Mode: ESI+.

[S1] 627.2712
strong (>30%): 268.0983 [C16H14NO3+] 313.1290 [C15H21O7+] 314.1381 [C18H20NO4+]
medium (5-30%): 212.0997 241.1096 269.1018 315.1425 336.1214 [C20H18NO4+] 338.1743 [C21H24NO3+] 624.0302
weak (<5%): 128.9493 183.1005 [C10H15O3+] 195.0270 209.1427 214.2591 286.1140 286.1423 [C17H20NO3+] 301.7397 312.1160 313.3522 316.1337 [C21H18NO2+] 317.0604
Call: The ion is C36H39N2O8+. Elutes at 5.9 min.

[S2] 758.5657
strong (>30%): 184.0732 [C5H15NO4P+]
medium (5-30%): 125.0671 136.0651 156.0831 177.0403 185.0780 221.0925 [C9H18O4P+] 226.7889 247.1549 [C12H23O5+] 265.2501 310.7599 345.2000 384.7412 420.2460 436.9576 468.9833 481.0708 522.2306 546.4789 552.6907 579.0082 607.7936 623.3040 659.3801 664.3970 721.0465 745.2883 758.5661 [C42H81NO8P+ (precursor)]
Call: Level 3: PC 34:2 | C42H80NO8P | [M+H]+. Elutes at 6.5 min.

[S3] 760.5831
strong (>30%): 184.0736 [C5H15NO4P+]
medium (5-30%): 93.0675 95.0842 [C7H11+] 104.1062 [C5H14NO+] 124.9939 156.9960 183.9518 184.1244 185.0787 223.0596 [C11H11O5+] 231.0841 298.8948 309.3077 418.1463 496.3326 515.2964 617.0079 617.5413 662.9587 700.7905 701.0590 742.9899 757.5110
weak (<5%): 284.1690 297.1001 340.2068 618.0255 742.6323
Call: Fragments are those of a phosphatidylcholine. Mass fits PC 34:1, C42H82NO8P, as [M+H]+. Elutes at 6.9 min.

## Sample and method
Acquired on: maXis
Preparation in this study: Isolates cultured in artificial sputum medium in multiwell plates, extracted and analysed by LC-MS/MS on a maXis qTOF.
Run type: pooled QC
Title: CF Strains ASM Media
